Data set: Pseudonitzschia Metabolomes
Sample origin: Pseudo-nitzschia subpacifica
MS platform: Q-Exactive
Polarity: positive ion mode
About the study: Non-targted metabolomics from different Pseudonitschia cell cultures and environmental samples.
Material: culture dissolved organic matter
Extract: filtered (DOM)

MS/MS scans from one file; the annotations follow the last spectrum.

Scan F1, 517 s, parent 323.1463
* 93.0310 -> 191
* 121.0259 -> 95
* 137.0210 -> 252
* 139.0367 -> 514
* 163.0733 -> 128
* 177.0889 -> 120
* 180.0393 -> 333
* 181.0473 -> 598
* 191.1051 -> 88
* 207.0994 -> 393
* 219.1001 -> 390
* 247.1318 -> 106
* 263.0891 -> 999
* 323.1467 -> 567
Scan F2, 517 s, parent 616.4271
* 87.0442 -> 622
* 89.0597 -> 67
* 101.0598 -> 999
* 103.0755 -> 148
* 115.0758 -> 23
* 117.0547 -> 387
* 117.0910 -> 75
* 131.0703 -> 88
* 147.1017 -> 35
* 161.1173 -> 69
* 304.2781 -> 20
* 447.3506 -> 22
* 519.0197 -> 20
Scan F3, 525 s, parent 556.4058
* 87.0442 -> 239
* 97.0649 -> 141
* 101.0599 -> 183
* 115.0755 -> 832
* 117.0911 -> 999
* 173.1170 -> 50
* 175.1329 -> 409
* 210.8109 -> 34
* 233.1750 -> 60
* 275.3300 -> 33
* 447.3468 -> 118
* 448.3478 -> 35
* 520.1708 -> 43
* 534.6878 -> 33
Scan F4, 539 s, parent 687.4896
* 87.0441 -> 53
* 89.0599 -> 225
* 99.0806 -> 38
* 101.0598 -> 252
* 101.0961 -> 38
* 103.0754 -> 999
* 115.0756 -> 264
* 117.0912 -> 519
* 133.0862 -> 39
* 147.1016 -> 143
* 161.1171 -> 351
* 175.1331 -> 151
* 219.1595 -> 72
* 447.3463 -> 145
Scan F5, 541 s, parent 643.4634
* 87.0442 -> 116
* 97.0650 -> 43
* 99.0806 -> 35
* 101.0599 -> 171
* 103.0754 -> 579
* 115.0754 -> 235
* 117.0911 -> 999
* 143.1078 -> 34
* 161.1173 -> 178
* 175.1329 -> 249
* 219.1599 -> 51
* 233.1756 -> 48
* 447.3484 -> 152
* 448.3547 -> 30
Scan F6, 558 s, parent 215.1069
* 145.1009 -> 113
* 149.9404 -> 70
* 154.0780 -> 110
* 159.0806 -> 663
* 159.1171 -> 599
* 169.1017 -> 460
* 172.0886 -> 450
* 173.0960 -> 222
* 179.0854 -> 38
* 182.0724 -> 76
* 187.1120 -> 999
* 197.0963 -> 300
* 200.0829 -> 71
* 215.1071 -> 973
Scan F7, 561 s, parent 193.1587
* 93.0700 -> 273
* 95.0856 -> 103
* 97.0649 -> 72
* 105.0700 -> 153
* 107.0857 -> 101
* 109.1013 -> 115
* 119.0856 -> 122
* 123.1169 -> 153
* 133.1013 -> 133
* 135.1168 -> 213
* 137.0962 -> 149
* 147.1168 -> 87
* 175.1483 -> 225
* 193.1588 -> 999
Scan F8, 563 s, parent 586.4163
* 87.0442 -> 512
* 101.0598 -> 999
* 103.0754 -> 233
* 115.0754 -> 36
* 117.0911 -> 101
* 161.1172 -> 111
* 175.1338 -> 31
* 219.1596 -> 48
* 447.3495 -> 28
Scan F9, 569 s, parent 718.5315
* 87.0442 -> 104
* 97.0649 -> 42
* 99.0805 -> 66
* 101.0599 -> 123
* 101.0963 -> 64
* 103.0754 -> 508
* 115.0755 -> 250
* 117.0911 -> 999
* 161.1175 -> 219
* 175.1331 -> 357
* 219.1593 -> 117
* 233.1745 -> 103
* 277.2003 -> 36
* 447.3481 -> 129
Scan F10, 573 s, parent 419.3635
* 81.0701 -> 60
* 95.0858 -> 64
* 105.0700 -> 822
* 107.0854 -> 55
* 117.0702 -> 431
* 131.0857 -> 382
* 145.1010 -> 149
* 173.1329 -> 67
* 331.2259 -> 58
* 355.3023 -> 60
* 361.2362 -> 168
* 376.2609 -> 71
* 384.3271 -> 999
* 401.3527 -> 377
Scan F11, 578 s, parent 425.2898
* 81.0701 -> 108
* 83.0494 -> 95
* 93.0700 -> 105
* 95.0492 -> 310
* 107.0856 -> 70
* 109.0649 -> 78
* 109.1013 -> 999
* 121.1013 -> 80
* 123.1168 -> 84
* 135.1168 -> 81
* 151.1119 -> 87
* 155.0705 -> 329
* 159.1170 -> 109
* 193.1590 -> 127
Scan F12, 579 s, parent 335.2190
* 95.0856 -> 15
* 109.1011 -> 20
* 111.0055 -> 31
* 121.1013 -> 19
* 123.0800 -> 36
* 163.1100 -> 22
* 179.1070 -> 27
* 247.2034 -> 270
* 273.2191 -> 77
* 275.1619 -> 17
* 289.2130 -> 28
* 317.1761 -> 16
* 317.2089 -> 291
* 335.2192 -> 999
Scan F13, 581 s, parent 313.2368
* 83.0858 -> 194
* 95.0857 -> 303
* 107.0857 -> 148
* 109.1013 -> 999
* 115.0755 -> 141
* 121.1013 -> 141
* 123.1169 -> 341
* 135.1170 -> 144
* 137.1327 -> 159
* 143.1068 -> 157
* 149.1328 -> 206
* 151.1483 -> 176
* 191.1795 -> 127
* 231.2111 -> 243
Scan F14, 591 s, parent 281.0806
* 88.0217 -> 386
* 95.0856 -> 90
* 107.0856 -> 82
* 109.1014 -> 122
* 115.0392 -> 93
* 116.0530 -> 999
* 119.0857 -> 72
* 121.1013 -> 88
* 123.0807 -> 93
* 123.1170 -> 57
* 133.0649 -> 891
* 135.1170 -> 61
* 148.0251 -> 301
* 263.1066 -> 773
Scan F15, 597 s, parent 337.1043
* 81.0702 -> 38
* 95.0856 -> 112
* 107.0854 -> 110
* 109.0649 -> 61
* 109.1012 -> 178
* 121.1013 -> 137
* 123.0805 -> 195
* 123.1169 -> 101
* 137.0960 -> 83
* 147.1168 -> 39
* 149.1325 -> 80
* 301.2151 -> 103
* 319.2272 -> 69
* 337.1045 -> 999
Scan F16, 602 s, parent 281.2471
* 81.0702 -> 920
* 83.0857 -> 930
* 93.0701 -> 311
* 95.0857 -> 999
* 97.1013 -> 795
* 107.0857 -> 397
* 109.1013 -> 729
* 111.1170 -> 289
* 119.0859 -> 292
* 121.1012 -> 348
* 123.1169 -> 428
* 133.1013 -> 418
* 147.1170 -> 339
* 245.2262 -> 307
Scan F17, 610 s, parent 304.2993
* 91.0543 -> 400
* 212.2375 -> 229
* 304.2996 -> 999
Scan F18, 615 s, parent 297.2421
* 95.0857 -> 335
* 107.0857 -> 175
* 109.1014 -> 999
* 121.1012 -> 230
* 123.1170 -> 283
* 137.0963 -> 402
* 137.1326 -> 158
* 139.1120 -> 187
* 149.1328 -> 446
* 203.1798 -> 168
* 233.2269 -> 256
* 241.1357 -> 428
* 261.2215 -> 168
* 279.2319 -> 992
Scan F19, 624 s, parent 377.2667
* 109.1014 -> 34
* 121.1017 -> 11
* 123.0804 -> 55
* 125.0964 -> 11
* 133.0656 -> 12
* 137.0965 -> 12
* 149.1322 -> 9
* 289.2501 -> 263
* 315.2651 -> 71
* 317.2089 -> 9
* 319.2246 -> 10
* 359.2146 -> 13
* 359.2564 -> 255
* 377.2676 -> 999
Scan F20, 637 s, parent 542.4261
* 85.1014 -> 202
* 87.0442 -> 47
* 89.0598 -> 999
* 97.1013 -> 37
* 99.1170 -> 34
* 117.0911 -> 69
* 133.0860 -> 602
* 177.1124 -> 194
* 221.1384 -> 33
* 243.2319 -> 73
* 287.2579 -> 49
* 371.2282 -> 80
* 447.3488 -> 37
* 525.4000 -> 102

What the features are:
F1 (323.1463): C15H24NaO6+; most likely C15H24O6 as [M+Na]+. No structure assigned.
Peaks: 323.1467: C15H24NaO6+ (precursor); 263.0891: C12H16NaO5+ (loss of C3H8O); 219.1001: C11H16NaO3+; 207.0994: C10H16NaO3+; 191.1051: C10H16NaO2+; 181.0473: C7H10NaO4+; 177.0889: C9H14NaO2+; 163.0733: C8H12NaO2+; 139.0367: C5H8NaO3+; 137.0210: C5H6NaO3+; 121.0259: C5H6NaO2+; 93.0310: C4H6NaO+
F2 (616.4271): C29H62NO12+; most likely C29H58O12 as [M+NH4]+. No structure assigned.
Structure candidates for C29H58O12 [M+NH4]+, most likely first: CCCCCCOCCOCCOCCOCCOCCOCCOCCOCCOCCOCCC(=O)OCC: 0.09; CCCCCCCOCCOCCOCCOCCOCCOCCOCCOCCOCCOCCC(=O)OC: 0.06; other: 0.85
Peaks: 161.1173: C8H17O3+; 131.0703: C6H11O3+; 117.0910: C6H13O2+; 117.0547: C5H9O3+; 103.0755: C5H11O2+; 101.0598: C5H9O2+; 89.0597: C4H9O2+; 87.0442: C4H7O2+
F3 (556.4058): C27H58NO10+; most likely C27H54O10 as [M+NH4]+. No structure assigned.
Peaks: 233.1750: C12H25O4+; 175.1329: C9H19O3+; 173.1170: C9H17O3+; 117.0911: C6H13O2+; 115.0755: C6H11O2+; 101.0599: C5H9O2+; 97.0649: C6H9O+; 87.0442: C4H7O2+
F4 (687.4896): Ion formula C34H71O13+; adduct and structure open. Another ion of the same compound would help confirm this.
Peaks: 219.1595: C11H23O4+; 175.1331: C9H19O3+; 161.1171: C8H17O3+; 147.1016: C7H15O3+; 117.0912: C6H13O2+; 115.0756: C6H11O2+; 103.0754: C5H11O2+; 101.0598: C5H9O2+; 89.0599: C4H9O2+; 87.0441: C4H7O2+
F5 (643.4634): C32H67O12+; most likely C32H66O12 as [M+H]+. No structure assigned.
Structure candidates for C32H66O12 [M+H]+, most likely first: CCOCC(O)COC(C)COC(C)COC(C)COC(C)COC(C)COC(C)COC(C)COC(C)COC(C)CO: 0.10; CC(O)COC(C)COC(C)COC(C)COC(C)COC(C)COC(C)COC(C)COC(C)COC(C)COCCO (in silico): 0.09; CC(CO)OCC(C)OCC(C)OCC(C)OCC(C)OCC(C)OCC(C)OCC(C)OCC(C)OCC(C)OCCO (in silico): 0.05; other: 0.76
Peaks: 233.1756: C12H25O4+; 219.1599: C11H23O4+; 175.1329: C9H19O3+; 161.1173: C8H17O3+; 117.0911: C6H13O2+; 115.0754: C6H11O2+; 103.0754: C5H11O2+; 101.0599: C5H9O2+; 97.0650: C6H9O+; 87.0442: C4H7O2+
F6 (215.1069): Ion formula C14H15O2+; adduct and structure open.
Peaks: 215.1071: C14H15O2+ (precursor); 197.0963: C14H13O+ (loss of H2O); 187.1120: C13H15O+ (loss of CO); 173.0960: C12H13O+ (loss of C2H2O); 172.0886: C12H12O+•; 169.1017: C13H13+ (loss of CH2O2); 159.1171: C12H15+ (loss of C2O2); 159.0806: C11H11O+ (loss of C3H4O); 154.0780: C12H10+•; 145.1009: C11H13+ (loss of C3H2O2)
F7 (193.1587): Ion formula C13H21O+; adduct and structure open. May be an in-source fragment.
Peaks: 193.1588: C13H21O+ (precursor); 175.1483: C13H19+ (loss of H2O); 147.1168: C11H15+ (loss of C2H6O); 137.0962: C9H13O+ (loss of C4H8); 135.1168: C10H15+ (loss of C3H6O); 133.1013: C10H13+ (loss of C3H8O); 123.1169: C9H15+ (loss of C4H6O); 119.0856: C9H11+ (loss of C4H10O); 109.1013: C8H13+ (loss of C5H8O); 107.0857: C8H11+ (loss of C5H10O); 105.0700: C8H9+ (loss of C5H12O); 97.0649: C6H9O+ (loss of C7H12); 95.0856: C7H11+ (loss of C6H10O); 93.0700: C7H9+
F8 (586.4163): Best formula C28H56O11 as [M+NH4]+; not identified further.
Peaks: 219.1596: C11H23O4+; 161.1172: C8H17O3+; 117.0911: C6H13O2+; 103.0754: C5H11O2+; 101.0598: C5H9O2+; 87.0442: C4H7O2+
F9 (718.5315): C35H76NO13+; most likely C35H72O13 as [M+NH4]+. No structure assigned.
Structure candidates for C35H72O13 [M+NH4]+, most likely first: CC(O)COC(C)COC(C)COC(C)COC(C)COC(C)COC(C)COC(C)COC(C)COC(C)COC(C)COCCO (in silico): 0.13; CC(CO)OCC(C)OCC(C)OCC(C)OCC(C)OCC(C)OCC(C)OCC(C)OCC(C)OCC(C)OCC(C)OCCO (in silico): 0.05; other: 0.82
Peaks: 233.1745: C12H25O4+; 219.1593: C11H23O4+; 175.1331: C9H19O3+; 161.1175: C8H17O3+; 117.0911: C6H13O2+; 115.0755: C6H11O2+; 103.0754: C5H11O2+; 101.0963: C6H13O+; 101.0599: C5H9O2+; 99.0805: C6H11O+; 97.0649: C6H9O+; 87.0442: C4H7O2+
F10 (419.3635): C26H47N2O2+; most likely C26H46N2O2 as [M+H]+. No structure assigned.
Peaks: 401.3527: C26H45N2O+ (loss of H2O); 384.3271: C26H42NO+ (loss of H2O + NH3); 173.1329: C13H17+; 145.1010: C11H13+; 131.0857: C10H11+; 117.0702: C9H9+; 107.0854: C8H11+; 105.0700: C8H9+; 95.0858: C7H11+; 81.0701: C6H9+
F11 (425.2898): Ion formula C24H41O6+; adduct and structure open.
Peaks: 193.1590: C13H21O+; 159.1170: C12H15+; 155.0705: C8H11O3+; 151.1119: C10H15O+; 135.1168: C10H15+; 123.1168: C9H15+; 121.1013: C9H13+; 109.1013: C8H13+; 109.0649: C7H9O+; 107.0856: C8H11+; 95.0492: C6H7O+; 93.0700: C7H9+; 83.0494: C5H7O+; 81.0701: C6H9+
F12 (335.2190): C18H32NaO4+; most likely C18H32O4 as [M+Na]+. No structure assigned.
Peaks: 335.2192: C18H32NaO4+ (precursor); 317.2089: C18H30NaO3+ (loss of H2O); 275.1619: C15H24NaO3+ (loss of C3H8O); 273.2191: C17H30NaO+ (loss of CH2O3); 247.2034: C15H28NaO+ (loss of C3H4O3); 179.1070: C11H15O2+; 163.1100: C9H16NaO+; 123.0800: C8H11O+; 121.1013: C9H13+; 111.0055: C3H4NaO3+; 109.1011: C8H13+; 95.0856: C7H11+
F13 (313.2368): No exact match. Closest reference: Nephrosteranic acid, CCCCCCCCCCCC1OC(=O)C(C)C1C(=O)O ([M+H]+ 299.2217), shifted by +14.0157 (+CH2). Ion C18H33O4+, neutral C18H32O4. Treat the relationship as a lead only.
Peaks: 231.2111: C17H27+ (loss of CH6O4); 191.1795: C14H23+; 151.1483: C11H19+; 149.1328: C11H17+; 137.1327: C10H17+; 135.1170: C10H15+; 123.1169: C9H15+; 121.1013: C9H13+; 109.1013: C8H13+; 107.0857: C8H11+; 95.0857: C7H11+; 83.0858: C6H11+
F14 (281.0806): C10H21N2OS3+; most likely C10H20N2OS3 as [M+H]+. No structure assigned.
Structure candidates for C10H20N2OS3 [M+H]+, most likely first: S-(diethylcarbamothioylsulfanyl) N,N-diethylcarbamothioate, CCN(CC)C(=O)SSC(=S)N(CC)CC: 0.27; other: 0.73
Peaks: 148.0251: C5H10NS2+; 135.1170: C10H15+; 133.0649: C9H9O+; 123.1170: C9H15+; 123.0807: C8H11O+; 121.1013: C9H13+; 119.0857: C9H11+; 116.0530: C5H10NS+; 109.1014: C8H13+; 107.0856: C8H11+; 95.0856: C7H11+; 88.0217: C3H6NS+
F15 (337.1043): C18H18NaO5+; most likely C18H18O5 as [M+Na]+. No structure assigned.
Peaks: 337.1045: C18H18NaO5+ (precursor); 147.1168: C11H15+; 137.0960: C9H13O+; 123.0805: C8H11O+; 121.1013: C9H13+; 109.1012: C8H13+; 109.0649: C7H9O+; 107.0854: C8H11+; 95.0856: C7H11+; 81.0702: C6H9+
F16 (281.2471): Ion formula C18H33O2+; adduct and structure open.
Peaks: 245.2262: C18H29+ (loss of 2 H2O); 147.1170: C11H15+; 133.1013: C10H13+; 123.1169: C9H15+; 121.1012: C9H13+; 119.0859: C9H11+; 111.1170: C8H15+; 109.1013: C8H13+; 107.0857: C8H11+; 97.1013: C7H13+; 95.0857: C7H11+; 93.0701: C7H9+; 83.0857: C6H11+; 81.0702: C6H9+
F17 (304.2993): Ion formula C21H38N+; adduct and structure open.
Peaks: 304.2996: C21H38N+ (precursor); 212.2375: C14H30N+ (loss of C7H8); 91.0543: C7H7+
F18 (297.2421): Ion formula C18H33O3+; adduct and structure open.
Peaks: 279.2319: C18H31O2+ (loss of H2O); 261.2215: C18H29O+ (loss of 2 H2O); 233.2269: C17H29+ (loss of CH2O2 + H2O); 203.1798: C15H23+ (loss of C3H10O3); 149.1328: C11H17+; 139.1120: C9H15O+; 137.1326: C10H17+; 137.0963: C9H13O+; 123.1170: C9H15+; 121.1012: C9H13+; 109.1014: C8H13+; 107.0857: C8H11+; 95.0857: C7H11+
F19 (377.2667): C21H38NaO4+; most likely C21H38O4 as [M+Na]+. No structure assigned.
Structure candidates for C21H38O4 [M+Na]+, most likely first: Rioprostil, CCCCC(C)(O)CC=CC1C(O)CC(=O)C1CCCCCCCO: 0.12; CCCCC(CC)CC(C)=CC1(CC)CC(CC)C(CC(=O)O)OO1: 0.06; other: 0.82
Peaks: 377.2676: C21H38NaO4+ (precursor); 359.2564: C21H36NaO3+ (loss of H2O); 315.2651: C20H36NaO+ (loss of CH2O3); 289.2501: C18H34NaO+ (loss of C3H4O3); 137.0965: C9H13O+; 133.0656: C9H9O+; 125.0964: C8H13O+; 123.0804: C8H11O+; 121.1017: C9H13+; 109.1014: C8H13+
F20 (542.4261): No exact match. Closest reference: Polidocanol, CCCCCCCCCCCCOCCOCCOCCOCCOCCOCCOCCOCCOCCO ([M+NH4]+ 600.4681), shifted by -58.0419 (-C3H6O). Ion C27H60NO9+, neutral C27H56O9. The link is tentative.
Peaks: 525.4000: C27H57O9+ (loss of NH3); 371.2282: C16H35O9+; 243.2319: C15H31O2+; 221.1384: C10H21O5+; 177.1124: C8H17O4+; 133.0860: C6H13O3+; 117.0911: C6H13O2+; 99.1170: C7H15+; 97.1013: C7H13+; 89.0598: C4H9O2+; 87.0442: C4H7O2+; 85.1014: C6H13+
